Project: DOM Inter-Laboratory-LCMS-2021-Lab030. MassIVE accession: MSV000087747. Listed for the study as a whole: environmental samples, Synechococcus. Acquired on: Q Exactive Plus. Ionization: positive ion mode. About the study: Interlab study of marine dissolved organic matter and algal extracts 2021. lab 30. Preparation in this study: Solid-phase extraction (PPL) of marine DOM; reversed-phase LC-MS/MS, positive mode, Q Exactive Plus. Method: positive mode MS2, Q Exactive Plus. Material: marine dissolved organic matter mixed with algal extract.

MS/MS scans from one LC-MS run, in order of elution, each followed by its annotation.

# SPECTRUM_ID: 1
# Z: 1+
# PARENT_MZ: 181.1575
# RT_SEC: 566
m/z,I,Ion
55.0179,26,C3H3O+ loss of C9H18
55.0542,8,C4H7+ loss of C8H14O
57.0334,3,
57.0698,5,C4H9+ loss of C8H12O
67.0540,14,C5H7+ loss of C7H14O
69.0695,25,C5H9+ loss of C7H12O
71.0487,3,
71.0850,2,
79.0537,15,C6H7+ loss of C6H14O
81.0694,24,C6H9+ loss of C6H12O
83.0486,100,C5H7O+ loss of C7H14
83.0851,10,C6H11+ loss of C6H10O
85.0642,5,C5H9O+ loss of C7H12
93.0693,18,C7H9+ loss of C5H12O
95.0849,25,C7H11+ loss of C5H10O
97.0642,43,C6H9O+ loss of C6H12
97.1006,5,C7H13+ loss of C5H8O
107.0849,23,C8H11+ loss of C4H10O
109.1005,7,C8H13+ loss of C4H8O
111.0799,8,C7H11O+ loss of C5H10
111.1160,3,
111.9676,5,
121.0642,2,
121.1004,23,C9H13+ loss of C3H8O
123.1159,2,
135.1160,5,C10H15+ loss of C2H6O
163.1471,11,C12H19+ loss of H2O
181.1576,80,C12H21O+ (precursor)
Annotation: Ion formula C12H21O+; adduct and structure open.

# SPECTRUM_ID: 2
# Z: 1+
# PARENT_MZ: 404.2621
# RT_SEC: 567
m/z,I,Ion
69.0695,40,C5H9+
81.0695,47,C6H9+
83.0850,39,C6H11+
93.0694,34,C7H9+
95.0849,44,C7H11+
101.0592,46,C5H9O2+
107.0848,47,C8H11+
109.1006,43,C8H13+
111.0797,33,C7H11O+
115.0383,34,C5H7O3+
121.1005,53,C9H13+
125.0954,43,C8H13O+
129.0903,68,C7H13O2+
143.1059,39,C8H15O2+
153.0900,83,C9H13O2+
157.1214,38,C9H17O2+
163.1108,39,C11H15O+
167.1055,60,C10H15O2+
181.0848,54,C10H13O3+
181.1213,41,C11H17O2+
191.1055,35,C12H15O2+
195.1006,46,C11H15O3+
213.1105,69,C11H17O4+ loss of C9H21NO3
227.1256,52,C12H19O4+ loss of C8H19NO3
255.1940,50,C15H27O3+ loss of C5H11NO4
305.2094,43,C19H29O3+ loss of CH9NO4
323.1831,100,C18H27O5+ loss of C2H11NO2
355.2103,44,C19H31O6+ loss of CH7NO
Annotation: Likely formula C20H34O7 ([M+NH4]+, ion C20H38NO7+).

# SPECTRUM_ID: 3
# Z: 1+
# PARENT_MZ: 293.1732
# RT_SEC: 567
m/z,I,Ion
57.0699,33,C4H9+
69.0695,31,C5H9+
81.0694,48,C6H9+
83.0850,27,C6H11+
93.0693,28,C7H9+
95.0849,58,C7H11+ loss of C10H14O4
107.0849,48,C8H11+ loss of C9H14O4
109.1006,63,C8H13+ loss of C9H12O4
119.0849,34,C9H11+ loss of C8H14O4
121.1005,41,C9H13+ loss of C8H12O4
123.1159,33,C9H15+ loss of C8H10O4
133.1003,30,C10H13+ loss of C7H12O4
135.1161,25,C10H15+ loss of C7H10O4
145.1003,27,C11H13+ loss of C6H12O4
149.0953,49,C10H13O+ loss of C7H12O3
149.1316,25,C11H17+ loss of C6H8O4
159.1160,30,C12H15+ loss of C5H10O4
173.1316,31,C13H17+ loss of C4H8O4
201.1626,35,C15H21+ loss of C2H4O4
215.1417,39,C15H19O+ loss of C2H6O3
219.1365,25,C14H19O2+ loss of C3H6O2
229.1573,59,C16H21O+ loss of CH2O2 + H2O
233.1522,40,C15H21O2+ loss of C2H4O2
247.1678,56,C16H23O2+ loss of CH2O2
261.1469,46,C16H21O3+ loss of CH4O
275.1626,87,C17H23O3+ loss of H2O
275.1987,49,
293.1722,100,C17H25O4+ (precursor)
Annotation: Ion formula C17H25O4+; adduct and structure open.

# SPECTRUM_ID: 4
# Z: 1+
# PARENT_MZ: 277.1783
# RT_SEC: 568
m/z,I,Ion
69.0695,6,C5H9+
81.0694,14,C6H9+ loss of C11H16O3
93.0693,8,C7H9+ loss of C10H16O3
95.0849,11,C7H11+ loss of C10H14O3
107.0849,9,C8H11+ loss of C9H14O3
109.0641,6,C7H9O+ loss of C10H16O2
109.1005,8,C8H13+ loss of C9H12O3
111.0433,13,C6H7O2+ loss of C11H18O
119.0848,7,C9H11+ loss of C8H14O3
121.1004,10,C9H13+ loss of C8H12O3
133.1004,8,C10H13+ loss of C7H12O3
135.1160,9,C10H15+ loss of C7H10O3
137.0590,100,C8H9O2+ loss of C9H16O
147.1159,8,C11H15+ loss of C6H10O3
149.0953,6,C10H13O+ loss of C7H12O2
157.1005,6,C12H13+ loss of C5H12O3
161.0951,9,C11H13O+ loss of C6H12O2
161.1317,6,C12H17+ loss of C5H8O3
163.1105,6,C11H15O+ loss of C6H10O2
175.1109,7,C12H15O+ loss of C5H10O2
203.1782,8,C15H23+ loss of C2H2O3
217.1216,9,C14H17O2+ loss of C3H8O
217.1573,8,C15H21O+ loss of C2H4O2
231.1729,11,C16H23O+ loss of CH2O2
245.1156,6,
245.1522,16,C16H21O2+ loss of CH4O
259.2046,6,
277.1785,26,C17H25O3+ (precursor)
Annotation: Ion formula C17H25O3+; adduct and structure open.

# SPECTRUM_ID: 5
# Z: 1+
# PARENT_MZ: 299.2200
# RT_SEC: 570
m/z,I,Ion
57.0334,11,C3H5O+
57.0699,10,C4H9+
69.0695,11,C5H9+
81.0694,23,C6H9+
83.0850,12,C6H11+
85.0642,19,C5H9O+
93.0693,12,C7H9+
95.0849,29,C7H11+
107.0848,15,C8H11+ loss of C9H20O4
109.1005,18,C8H13+ loss of C9H18O4
119.0848,11,C9H11+ loss of C8H20O4
121.1004,19,C9H13+ loss of C8H18O4
123.1159,10,C9H15+ loss of C8H16O4
133.1004,17,C10H13+ loss of C7H18O4
135.1160,12,C10H15+ loss of C7H16O4
147.1158,14,C11H15+ loss of C6H16O4
155.0845,10,C12H11+ loss of C5H20O4
159.1158,12,C12H15+ loss of C5H16O4
161.1314,11,C12H17+ loss of C5H14O4
203.1782,15,C15H23+ loss of C2H8O4
211.1468,24,C16H19+ loss of CH12O4
231.1729,11,C16H23O+ loss of CH8O3
235.1675,11,C15H23O2+ loss of C2H8O2
239.1431,11,
239.1989,50,C15H27O2+ loss of C2H4O2
249.1834,31,C16H25O2+ loss of CH6O2
253.1936,57,
267.1938,100,C16H27O3+ loss of CH4O
Annotation: Likely formula C17H30O4 ([M+H]+, ion C17H31O4+).

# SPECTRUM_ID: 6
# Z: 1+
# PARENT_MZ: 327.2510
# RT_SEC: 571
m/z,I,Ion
57.0698,23,C4H9+
67.0540,21,C5H7+
69.0695,26,C5H9+
81.0694,37,C6H9+
85.1006,60,C6H13+
93.0693,29,C7H9+
95.0849,56,C7H11+
97.1006,17,C7H13+
99.0799,20,C6H11O+
107.0848,22,C8H11+
109.1006,21,C8H13+
113.0954,100,C7H13O+
119.0848,16,C9H11+
121.1004,62,C9H13+
133.1003,16,C10H13+ loss of C9H22O4
139.1109,55,C9H15O+ loss of C10H20O3
147.1160,21,C11H15+ loss of C8H20O4
149.0952,25,C10H13O+ loss of C9H22O3
155.1056,16,C9H15O2+ loss of C10H20O2
165.1264,21,C11H17O+ loss of C8H18O3
167.1057,17,C10H15O2+ loss of C9H20O2
183.1368,25,C11H19O2+ loss of C8H16O2
211.1226,21,
217.1412,23,C11H21O4+ loss of C8H14
239.1165,28,
277.2144,68,C18H29O2+ loss of CH6O2
295.2240,21,
309.2403,39,C19H33O3+ loss of H2O
Annotation: Likely formula C19H34O4 ([M+H]+, ion C19H35O4+). Likely class: Fatty Acyls.

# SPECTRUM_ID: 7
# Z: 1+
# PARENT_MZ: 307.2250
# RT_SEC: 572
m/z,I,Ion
55.0542,20,C4H7+
67.0540,19,C5H7+
69.0695,14,C5H9+
79.0538,21,C6H7+
81.0694,26,C6H9+
85.0643,16,C5H9O+
93.0694,20,C7H9+
95.0850,22,C7H11+
97.1007,25,C7H13+
105.0693,19,C8H9+
107.0486,26,C7H7O+
107.0849,37,C8H11+
109.1005,24,C8H13+ loss of C11H18O3
119.0848,26,C9H11+ loss of C10H20O3
121.1003,21,C9H13+ loss of C10H18O3
123.0797,15,C8H11O+ loss of C11H20O2
125.0954,36,C8H13O+ loss of C11H18O2
133.1004,25,C10H13+ loss of C9H18O3
135.0797,19,C9H11O+ loss of C10H20O2
145.1004,16,C11H13+ loss of C8H18O3
147.1158,22,C11H15+ loss of C8H16O3
149.0952,45,C10H13O+ loss of C9H18O2
159.1159,17,C12H15+ loss of C7H16O3
203.1265,28,
257.1885,15,C18H25O+ loss of CH6O2
275.1989,100,C18H27O2+ loss of CH4O
289.1786,14,
307.2248,37,C19H31O3+ (precursor)
Annotation: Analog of FA 18:4;O; mass difference +14.0157, +CH2. 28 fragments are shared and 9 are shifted. That gives C19H30O3 ([M+H]+). Probably one more CH2 (methylated form or homolog); the site is not known. The link is tentative.

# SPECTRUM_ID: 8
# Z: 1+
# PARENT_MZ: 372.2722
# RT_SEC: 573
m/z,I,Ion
67.0540,19,C5H7+
81.0694,22,C6H9+
93.0694,13,C7H9+
95.0849,13,C7H11+
107.0848,20,C8H11+
109.0640,10,C7H9O+
109.1006,100,C8H13+
121.1005,12,C9H13+
123.0800,9,C8H11O+
123.1161,20,C9H15+
127.1110,43,C8H15O+
133.1004,39,C10H13+
137.0955,13,C9H13O+
139.1109,17,C9H15O+
151.1109,49,C10H15O+
155.1057,35,C9H15O2+
156.1374,22,C9H18NO+
172.1322,67,C9H18NO2+
173.1162,37,C9H17O3+ loss of C11H21NO2
174.1477,14,C9H20NO2+ loss of C11H18O3
183.1368,27,C11H19O2+ loss of C9H19NO3
201.1473,41,C11H21O3+ loss of C9H17NO2
269.2654,14,
277.2146,21,C18H29O2+ loss of C2H9NO3
287.1989,16,C19H27O2+ loss of CH11NO3
305.2089,50,C19H29O3+ loss of CH9NO2
323.2198,22,C19H31O4+ loss of CH7NO
337.2343,14,
Annotation: Ion formula C20H38NO5+; adduct and structure open.

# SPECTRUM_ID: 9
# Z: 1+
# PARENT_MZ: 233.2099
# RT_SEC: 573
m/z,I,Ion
57.0698,45,C4H9+ loss of C9H20O3
71.0851,85,C5H11+ loss of C8H18O3
85.1006,42,C6H13+ loss of C7H16O3
89.0591,100,
93.0692,4,
95.0848,4,C7H11+ loss of C6H18O3
107.0696,66,C4H11O3+ loss of C9H18
119.0849,5,
121.1005,5,C9H13+ loss of C4H16O3
131.0845,6,
133.1005,5,
135.0793,4,
135.1158,4,
145.1005,7,
147.1159,4,
149.0957,4,
159.0791,3,
159.1160,8,
173.0950,6,
173.1317,11,
177.0895,5,
187.1470,7,
191.1053,4,
191.1418,6,
201.1258,3,
205.1578,8,
215.1414,7,
215.1781,4,
Annotation: Likely formula C13H28O3 ([M+H]+, ion C13H29O3+). Likely class: Organooxygen compounds.
Ranked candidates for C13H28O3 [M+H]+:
2-(2-nonoxyethoxy)ethanol, CCCCCCCCCOCCOCCO: 33%
2-[2-(7-methyloctoxy)ethoxy]ethanol, CC(C)CCCCCCOCCOCCO: 3%
not listed: 64%

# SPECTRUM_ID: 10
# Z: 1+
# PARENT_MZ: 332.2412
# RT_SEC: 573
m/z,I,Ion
57.0698,12,C4H9+
69.0696,13,C5H9+
81.0694,25,C6H9+
83.0850,12,C6H11+
85.0642,43,C5H9O+
95.0849,25,C7H11+
101.0591,16,C5H9O2+
107.0847,13,C8H11+
109.1004,19,C8H13+
111.0433,12,C6H7O2+
113.0589,26,C6H9O2+
115.0747,14,C6H11O2+
121.1005,31,C9H13+
135.1161,15,C10H15+ loss of C7H19NO5
167.1058,16,C10H15O2+ loss of C7H19NO3
181.1576,29,C12H21O+ loss of C5H13NO4
187.1469,33,C14H19+ loss of C3H15NO5
201.1472,16,C11H21O3+ loss of C6H13NO2
205.1576,37,C14H21O+ loss of C3H13NO4
215.1416,16,C15H19O+ loss of C2H15NO4
223.1678,30,C14H23O2+ loss of C3H11NO3
233.1524,49,C15H21O2+ loss of C2H13NO3
237.1834,50,C15H25O2+ loss of C2H9NO3
250.1869,15,
251.1625,91,C15H23O3+ loss of C2H11NO2
265.1778,13,C16H25O3+ loss of CH9NO2
269.1731,100,C15H25O4+ loss of C2H9NO
283.1888,70,C16H27O4+ loss of CH7NO
Annotation: Ion formula C17H34NO5+; adduct and structure open.

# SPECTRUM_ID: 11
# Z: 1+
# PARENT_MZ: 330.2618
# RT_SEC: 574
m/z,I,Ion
57.0334,10,C3H5O+
67.0539,20,C5H7+
81.0694,44,C6H9+
83.0850,16,C6H11+
93.0692,10,C7H9+
95.0850,49,C7H11+
97.1005,17,C7H13+
107.0848,18,C8H11+
109.1005,58,C8H13+
121.1005,59,C9H13+
123.1161,33,C9H15+
125.0954,32,C8H13O+
133.1004,11,C10H13+ loss of C8H23NO4
135.1160,71,C10H15+ loss of C8H21NO4
137.1316,15,C10H17+ loss of C8H19NO4
139.1110,14,C9H15O+ loss of C9H21NO3
147.1159,14,C11H15+ loss of C7H21NO4
149.1316,14,C11H17+ loss of C7H19NO4
161.1315,13,C12H17+ loss of C6H19NO4
189.1112,15,C9H17O4+ loss of C9H19N
217.1938,95,C16H25+ loss of C2H11NO4
235.2042,100,C16H27O+ loss of C2H9NO3
249.1469,20,
263.1991,35,C17H27O2+ loss of CH9NO2
267.1585,11,
281.2093,54,C17H29O3+ loss of CH7NO
295.2240,15,
313.2347,12,C18H33O4+ loss of NH3
Annotation: Ion formula C18H36NO4+; adduct and structure open.

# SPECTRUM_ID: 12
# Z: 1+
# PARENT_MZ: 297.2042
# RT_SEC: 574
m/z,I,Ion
57.0699,31,C4H9+
67.0539,30,C5H7+
69.0696,72,C5H9+
81.0694,67,C6H9+
83.0849,33,C6H11+
93.0694,35,C7H9+
95.0849,79,C7H11+
97.1007,33,C7H13+
107.0850,42,C8H11+ loss of C9H18O4
109.1006,76,C8H13+ loss of C9H16O4
111.0434,82,C6H7O2+ loss of C11H22O2
111.1161,61,C8H15+ loss of C9H14O4
113.0590,31,C6H9O2+ loss of C11H20O2
119.0848,29,C9H11+ loss of C8H18O4
121.1004,58,C9H13+ loss of C8H16O4
123.1160,44,C9H15+ loss of C8H14O4
133.1003,30,C10H13+ loss of C7H16O4
135.1162,37,C10H15+ loss of C7H14O4
147.1158,27,C11H15+ loss of C6H14O4
153.0901,30,C9H13O2+ loss of C8H16O2
201.1625,32,C15H21+ loss of C2H8O4
219.1732,73,C15H23O+ loss of C2H6O3
237.1835,100,C15H25O2+ loss of C2H4O2
247.1679,84,C16H23O2+ loss of CH6O2
265.1777,73,C16H25O3+ loss of CH4O
279.1942,27,C17H27O3+ loss of H2O
279.2296,29,
283.1890,38,C16H27O4+ loss of CH2
Annotation: Ion formula C17H29O4+; adduct and structure open.

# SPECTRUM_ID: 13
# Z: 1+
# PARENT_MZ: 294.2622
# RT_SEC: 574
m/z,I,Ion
57.0699,12,C4H9+
69.0697,3,
71.0851,35,C5H11+
72.8915,6,
85.1006,17,C6H13+
89.0591,100,
107.0697,5,C4H11O3+ loss of C11H25NO
109.1006,2,
127.1474,2,
133.0851,24,
151.0956,68,C6H15O4+ loss of C9H21N
171.1733,4,
277.2363,28,C15H33O4+ loss of NH3
Annotation: Likely formula C15H32O4 ([M+NH4]+, ion C15H36NO4+). Likely class: Organooxygen compounds.
Ranked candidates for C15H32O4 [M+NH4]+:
2-[2-(2-nonoxyethoxy)ethoxy]ethanol, CCCCCCCCCOCCOCCOCCO: 49%
2-[2-[2-(7-methyloctoxy)ethoxy]ethoxy]ethanol, CC(C)CCCCCCOCCOCCOCCO: 4%
2-[2-[2-(6-methyloctoxy)ethoxy]ethoxy]ethanol, CCC(C)CCCCCOCCOCCOCCO: 4%
not listed: 43%

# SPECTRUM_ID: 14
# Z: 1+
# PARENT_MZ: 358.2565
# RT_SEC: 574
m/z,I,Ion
57.0699,7,C4H9+
81.0693,2,
83.0849,3,
93.0693,2,
95.0850,4,
97.1005,3,
99.0434,100,C5H7O2+
107.0847,4,
109.1005,4,C8H13+
111.0797,4,C7H11O+
121.1004,2,
125.0954,4,C8H13O+
135.1159,3,
139.1109,6,C9H15O+
153.1266,2,
183.1008,2,
203.1257,4,C10H19O4+ loss of C9H17NO
215.1264,8,C11H19O4+ loss of C8H17NO
231.1564,3,
263.1995,6,C17H27O2+ loss of C2H9NO3
273.1836,4,
291.1934,20,C18H27O3+ loss of CH9NO2
299.2205,5,C17H31O4+ loss of C2H5NO
309.2037,11,C18H29O4+ loss of CH7NO
323.2200,3,
Annotation: Likely formula C19H32O5 ([M+NH4]+, ion C19H36NO5+).

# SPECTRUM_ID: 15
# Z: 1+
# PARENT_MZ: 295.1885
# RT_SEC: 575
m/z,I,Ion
57.0698,10,C4H9+
67.0540,7,C5H7+
69.0695,15,C5H9+
81.0694,14,C6H9+
83.0850,11,C6H11+
85.0642,8,C5H9O+
89.0592,8,
93.0693,10,C7H9+
95.0849,19,C7H11+
97.1006,8,C7H13+ loss of C10H14O4
107.0849,13,C8H11+ loss of C9H16O4
109.1006,29,C8H13+ loss of C9H14O4
119.0848,11,C9H11+ loss of C8H16O4
121.1005,15,C9H13+ loss of C8H14O4
123.1160,11,C9H15+ loss of C8H12O4
133.1003,11,C10H13+ loss of C7H14O4
135.1159,10,C10H15+ loss of C7H12O4
137.0953,11,C9H13O+ loss of C8H14O3
147.1160,13,C11H15+ loss of C6H12O4
149.1316,29,C11H17+ loss of C6H10O4
161.1314,7,C12H17+ loss of C5H10O4
175.1471,7,C13H19+ loss of C4H8O4
189.1626,14,C14H21+ loss of C3H6O4
207.1366,27,C13H19O2+ loss of C4H8O2
235.1677,38,C15H23O2+ loss of C2H4O2
263.1627,100,C16H23O3+ loss of CH4O
277.2148,18,
295.1897,9,C17H27O4+ (precursor)
Annotation: Likely formula C17H26O4 ([M+H]+, ion C17H27O4+).

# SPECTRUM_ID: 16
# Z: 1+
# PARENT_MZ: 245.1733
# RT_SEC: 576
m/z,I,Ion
57.0334,4,
57.0699,3,
67.0539,7,C5H7+ loss of C8H18O4
69.0695,26,C5H9+ loss of C8H16O4
71.0487,4,
79.0537,7,C6H7+ loss of C7H18O4
81.0694,12,C6H9+ loss of C7H16O4
83.0486,3,
83.0850,7,C6H11+ loss of C7H14O4
85.0642,5,C5H9O+ loss of C8H16O3
93.0693,13,C7H9+ loss of C6H16O4
95.0849,11,C7H11+ loss of C6H14O4
97.0642,21,C6H9O+ loss of C7H16O3
107.0849,16,C8H11+ loss of C5H14O4
109.1005,6,C8H13+ loss of C5H12O4
111.0798,5,C7H11O+ loss of C6H14O3
111.1161,8,C8H15+ loss of C5H10O4
119.0848,3,
121.1004,11,C9H13+ loss of C4H12O4
125.1318,3,
135.1160,100,C10H15+ loss of C3H10O4
145.1003,10,C11H13+ loss of C2H12O4
153.1265,80,C10H17O+ loss of C3H8O3
163.1107,22,C11H15O+ loss of C2H10O3
181.1212,9,C11H17O2+ loss of C2H8O2
185.1525,8,C11H21O2+ loss of C2H4O2
199.1315,4,
231.1577,89,C12H23O4+ loss of CH2
Annotation: Likely formula C13H24O4 ([M+H]+, ion C13H25O4+). Likely class: Fatty Acyls.
Ranked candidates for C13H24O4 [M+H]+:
Dimethyl undecanedioate, COC(=O)CCCCCCCCCC(=O)OC: 14%
12-methoxy-12-oxododecanoic acid, COC(=O)CCCCCCCCCCC(=O)O: 4%
not listed: 82%

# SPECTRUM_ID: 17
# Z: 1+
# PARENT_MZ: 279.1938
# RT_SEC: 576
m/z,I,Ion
81.0694,12,C6H9+ loss of C11H18O3
93.0693,8,C7H9+ loss of C10H18O3
95.0849,15,C7H11+ loss of C10H16O3
107.0849,12,C8H11+ loss of C9H16O3
109.1006,11,C8H13+ loss of C9H14O3
119.0847,7,C9H11+ loss of C8H16O3
121.0641,8,
121.1003,12,C9H13+ loss of C8H14O3
123.0796,7,C8H11O+ loss of C9H16O2
123.1161,7,C9H15+ loss of C8H12O3
133.1004,7,C10H13+ loss of C7H14O3
135.0797,8,
135.1160,13,C10H15+ loss of C7H12O3
145.1003,18,C11H13+ loss of C6H14O3
149.0952,10,C10H13O+ loss of C7H14O2
159.1158,10,C12H15+ loss of C5H12O3
163.1107,33,C11H15O+ loss of C6H12O2
187.1470,9,C14H19+ loss of C3H8O3
191.1057,11,C12H15O2+ loss of C5H12O
193.1212,8,C12H17O2+ loss of C5H10O
201.1626,15,C15H21+ loss of C2H6O3
205.1578,7,C14H21O+ loss of C3H6O2
219.1381,8,
219.1730,31,C15H23O+ loss of C2H4O2
229.1572,17,C16H21O+ loss of CH6O2
247.1677,52,C16H23O2+ loss of CH4O
261.1838,12,C17H25O2+ loss of H2O
279.1944,100,C17H27O3+ (precursor)
Annotation: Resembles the [M+H]+ spectrum of Methyl jasmonate (CCC=CCC1C(=O)CCC1CC(=O)OC, m/z 225.1485); the precursor differs by +C4H6. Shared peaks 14, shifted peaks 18. That gives C17H26O3 ([M+H]+). The formula is firmer than the structure. May be an in-source fragment of 12.

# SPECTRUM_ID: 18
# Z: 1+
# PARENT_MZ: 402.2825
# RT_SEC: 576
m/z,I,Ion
81.0694,12,C6H9+
93.0692,6,C7H9+
95.0849,12,C7H11+
107.0850,8,C8H11+
109.1005,10,C8H13+
111.0433,14,C6H7O2+
121.1004,21,C9H13+
133.1003,10,C10H13+
135.1160,20,C10H15+
147.1161,6,C11H15+
163.1108,6,C11H15O+
167.1059,9,C10H15O2+
179.1055,7,C11H15O2+
181.1210,6,C11H17O2+
193.1213,14,C12H17O2+
195.1004,8,C11H15O3+
213.1109,5,C11H17O4+ loss of C10H23NO2
215.1781,6,C16H23+ loss of C5H17NO6
227.1261,5,C12H19O4+ loss of C9H21NO2
229.1931,5,
239.1778,9,C18H23+ loss of C3H17NO6
257.1881,17,C18H25O+ loss of C3H15NO5
275.1990,86,C18H27O2+ loss of C3H13NO4
289.2144,15,C19H29O2+ loss of C2H11NO4
303.1935,19,C19H27O3+ loss of C2H13NO3
321.2042,100,C19H29O4+ loss of C2H11NO2
335.2196,6,C20H31O4+ loss of CH9NO2
353.2303,21,C20H33O5+ loss of CH7NO
Annotation: Likely formula C21H36O6 ([M+NH4]+, ion C21H40NO6+).

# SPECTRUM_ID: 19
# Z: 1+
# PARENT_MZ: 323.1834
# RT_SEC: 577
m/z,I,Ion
81.0683,3,
95.0848,3,
109.0629,3,
109.1005,2,
119.0847,3,
125.0954,2,
137.0954,3,
165.0901,8,C10H13O2+ loss of C8H14O3
207.1004,8,C12H15O3+ loss of C6H12O2
209.1517,3,
263.1627,87,C16H23O3+ loss of C2H4O2
273.1832,6,
291.1579,100,C17H23O4+ loss of CH4O
291.1930,15,
323.1840,19,C18H27O5+ (precursor)
Annotation: Likely formula C18H26O5 ([M+H]+, ion C18H27O5+).

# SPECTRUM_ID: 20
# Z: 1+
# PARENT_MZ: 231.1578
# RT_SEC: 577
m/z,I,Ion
67.0538,9,C5H7+ loss of C7H16O4
69.0695,35,C5H9+ loss of C7H14O4
79.0538,8,C6H7+ loss of C6H16O4
81.0694,15,C6H9+ loss of C6H14O4
83.0851,12,C6H11+ loss of C6H12O4
85.0643,7,C5H9O+ loss of C7H14O3
93.0695,17,C7H9+ loss of C5H14O4
95.0849,15,C7H11+ loss of C5H12O4
97.0643,25,C6H9O+ loss of C6H14O3
107.0850,20,C8H11+ loss of C4H12O4
109.1005,10,C8H13+ loss of C4H10O4
111.0795,9,C7H11O+ loss of C5H12O3
111.1158,9,C8H15+ loss of C4H8O4
119.0848,9,C9H11+ loss of C3H12O4
121.1006,16,C9H13+ loss of C3H10O4
133.0997,9,C10H13+ loss of C2H10O4
135.1160,100,C10H15+ loss of C2H8O4
145.1004,17,C11H13+ loss of CH10O4
153.1264,82,C10H17O+ loss of C2H6O3
157.1007,9,
163.1106,20,C11H15O+ loss of CH8O3
171.1154,19,
181.1216,9,C11H17O2+ loss of CH6O2
185.1315,6,
185.1518,9,C11H21O2+ loss of CH2O2
203.1421,15,
217.1419,7,C11H21O4+ loss of CH2
231.1576,47,C12H23O4+ (precursor)
Annotation: Ion formula C12H23O4+; adduct and structure open.

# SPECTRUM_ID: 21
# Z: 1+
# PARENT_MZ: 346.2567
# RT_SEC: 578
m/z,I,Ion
67.0540,12,C5H7+
69.0696,10,C5H9+
81.0694,23,C6H9+
83.0850,21,C6H11+
95.0849,23,C7H11+
97.1005,16,C7H13+
109.1006,100,C8H13+
111.0798,10,C7H11O+
121.1004,9,C9H13+
123.1161,25,C9H15+
125.0954,20,C8H13O+
127.1110,19,C8H15O+
133.1003,10,C10H13+
135.1161,9,C10H15+
137.0951,13,C9H13O+
155.1062,10,C9H15O2+ loss of C9H21NO3
173.1163,36,C9H17O3+ loss of C9H19NO2
187.1317,31,C10H19O3+ loss of C8H17NO2
211.2046,14,C14H27O+ loss of C4H9NO4
219.1739,13,C15H23O+ loss of C3H13NO4
237.1834,14,C15H25O2+ loss of C3H11NO3
247.1683,13,C16H23O2+ loss of C2H13NO3
251.1991,43,C16H27O2+ loss of C2H9NO3
265.1785,28,C16H25O3+ loss of C2H11NO2
279.1936,22,C17H27O3+ loss of CH9NO2
279.2301,13,
283.2070,14,
297.2043,44,C17H29O4+ loss of CH7NO
Annotation: Ion formula C18H36NO5+; adduct and structure open.

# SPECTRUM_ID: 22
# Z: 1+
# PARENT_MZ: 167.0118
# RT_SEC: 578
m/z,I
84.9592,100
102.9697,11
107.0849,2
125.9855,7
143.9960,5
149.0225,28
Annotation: No confident match or formula.
